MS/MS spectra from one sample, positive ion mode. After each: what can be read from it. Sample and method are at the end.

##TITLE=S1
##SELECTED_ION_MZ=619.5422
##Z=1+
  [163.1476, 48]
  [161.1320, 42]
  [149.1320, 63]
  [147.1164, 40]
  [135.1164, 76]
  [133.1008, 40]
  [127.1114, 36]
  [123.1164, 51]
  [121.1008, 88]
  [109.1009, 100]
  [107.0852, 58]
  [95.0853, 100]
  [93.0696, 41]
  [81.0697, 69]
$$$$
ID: Precursor ion composition C43H71O2+; no structure assigned. Eluted at 474 s.
Peak formulas, by exact mass: 81.0697 = C6H9+ | 93.0696 = C7H9+ | 95.0853 = C7H11+ | 107.0852 = C8H11+ | 109.1009 = C8H13+ | 127.1114 = C8H15O+ | 133.1008 = C10H13+ | 135.1164 = C10H15+ | 147.1164 = C11H15+ | 149.1320 = C11H17+ | 161.1320 = C12H17+ | 163.1476 = C12H19+

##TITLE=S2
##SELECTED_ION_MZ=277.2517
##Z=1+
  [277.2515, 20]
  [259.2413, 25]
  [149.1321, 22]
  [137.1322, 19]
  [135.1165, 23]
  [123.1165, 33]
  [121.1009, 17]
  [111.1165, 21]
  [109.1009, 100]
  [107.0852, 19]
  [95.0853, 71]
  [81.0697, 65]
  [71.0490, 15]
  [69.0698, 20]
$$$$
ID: Composition C19H33O+; not identified further. Confidence 1.00. Eluted at 474 s.
Peak formulas, by exact mass: 69.0698 = C5H9+ | 71.0490 = C4H7O+ | 81.0697 = C6H9+ | 95.0853 = C7H11+ | 107.0852 = C8H11+ | 109.1009 = C8H13+ | 111.1165 = C8H15+ | 135.1165 = C10H15+ | 137.1322 = C10H17+ | 149.1321 = C11H17+ | 259.2413 = C19H31+ loss of H2O | 277.2515 = C19H33O+ precursor

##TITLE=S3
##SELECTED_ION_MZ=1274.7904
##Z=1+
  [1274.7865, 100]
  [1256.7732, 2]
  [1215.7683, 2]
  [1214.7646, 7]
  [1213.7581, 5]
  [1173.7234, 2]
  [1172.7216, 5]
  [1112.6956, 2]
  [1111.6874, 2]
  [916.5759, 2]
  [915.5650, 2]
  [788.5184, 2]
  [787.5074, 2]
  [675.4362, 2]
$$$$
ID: Not annotated. Eluted at 475 s.

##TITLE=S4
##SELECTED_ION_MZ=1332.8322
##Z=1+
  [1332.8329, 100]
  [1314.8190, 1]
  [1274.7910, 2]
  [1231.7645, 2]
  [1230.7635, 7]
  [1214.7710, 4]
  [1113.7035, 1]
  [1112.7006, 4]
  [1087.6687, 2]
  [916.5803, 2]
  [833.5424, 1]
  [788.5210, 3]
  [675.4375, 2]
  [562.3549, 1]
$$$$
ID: Unassigned. Eluted at 475 s.

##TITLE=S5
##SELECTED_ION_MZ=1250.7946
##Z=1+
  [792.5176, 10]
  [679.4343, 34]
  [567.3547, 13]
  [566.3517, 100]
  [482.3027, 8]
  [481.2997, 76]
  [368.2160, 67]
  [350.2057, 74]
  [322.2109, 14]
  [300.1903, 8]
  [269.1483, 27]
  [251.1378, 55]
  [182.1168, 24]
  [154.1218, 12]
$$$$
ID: No annotation. Eluted at 475 s.

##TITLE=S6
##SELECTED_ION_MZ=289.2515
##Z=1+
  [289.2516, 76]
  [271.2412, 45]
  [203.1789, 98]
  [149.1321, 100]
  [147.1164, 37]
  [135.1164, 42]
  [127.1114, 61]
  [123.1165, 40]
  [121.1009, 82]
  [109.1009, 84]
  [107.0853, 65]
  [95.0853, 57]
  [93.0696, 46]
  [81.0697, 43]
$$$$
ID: Composition C20H33O+; not identified further. Confidence 1.00. Eluted at 476 s.
Peak formulas, by exact mass: 81.0697 = C6H9+ | 93.0696 = C7H9+ | 95.0853 = C7H11+ | 107.0853 = C8H11+ | 109.1009 = C8H13+ | 127.1114 = C8H15O+ | 135.1164 = C10H15+ | 147.1164 = C11H15+ | 149.1321 = C11H17+ | 203.1789 = C15H23+ loss of C5H10O | 271.2412 = C20H31+ loss of H2O | 289.2516 = C20H33O+ precursor

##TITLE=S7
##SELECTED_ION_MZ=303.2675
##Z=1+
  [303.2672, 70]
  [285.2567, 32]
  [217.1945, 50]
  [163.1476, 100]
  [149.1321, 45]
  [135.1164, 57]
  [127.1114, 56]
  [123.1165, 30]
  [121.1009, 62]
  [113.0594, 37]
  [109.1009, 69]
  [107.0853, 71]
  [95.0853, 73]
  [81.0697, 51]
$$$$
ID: Composition C21H35O+; not identified further. Confidence 1.00. Eluted at 477 s.
Peak formulas, by exact mass: 81.0697 = C6H9+ | 95.0853 = C7H11+ | 107.0853 = C8H11+ | 109.1009 = C8H13+ | 127.1114 = C8H15O+ | 135.1164 = C10H15+ | 149.1321 = C11H17+ | 163.1476 = C12H19+ | 217.1945 = C16H25+ loss of C5H10O | 285.2567 = C21H33+ loss of H2O | 303.2672 = C21H35O+ precursor

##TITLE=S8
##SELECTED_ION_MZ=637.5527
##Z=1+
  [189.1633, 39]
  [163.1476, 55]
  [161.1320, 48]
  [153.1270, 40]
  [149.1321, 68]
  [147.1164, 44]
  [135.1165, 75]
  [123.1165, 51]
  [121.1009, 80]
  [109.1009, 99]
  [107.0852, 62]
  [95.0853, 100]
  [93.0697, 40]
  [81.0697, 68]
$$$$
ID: C43H73O3+ fits the precursor and fragments; [M+H]+ of C43H72O3. Structure not assigned. Eluted at 480 s.
Peak formulas, by exact mass: 81.0697 = C6H9+ | 93.0697 = C7H9+ | 95.0853 = C7H11+ | 107.0852 = C8H11+ | 109.1009 = C8H13+ | 135.1165 = C10H15+ | 147.1164 = C11H15+ | 149.1321 = C11H17+ | 153.1270 = C10H17O+ | 161.1320 = C12H17+ | 163.1476 = C12H19+ | 189.1633 = C14H21+

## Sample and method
Species: Alternaria
MS platform: Q Exactive
Preparation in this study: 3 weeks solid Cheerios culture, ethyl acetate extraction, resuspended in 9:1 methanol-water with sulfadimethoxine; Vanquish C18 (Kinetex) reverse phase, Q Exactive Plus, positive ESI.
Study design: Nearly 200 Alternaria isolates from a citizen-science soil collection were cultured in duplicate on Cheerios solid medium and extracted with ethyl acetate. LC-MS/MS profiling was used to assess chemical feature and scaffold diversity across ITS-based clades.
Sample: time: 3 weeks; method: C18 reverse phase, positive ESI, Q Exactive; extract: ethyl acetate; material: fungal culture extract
Study: Chemical and Genetic Fungal Diversity
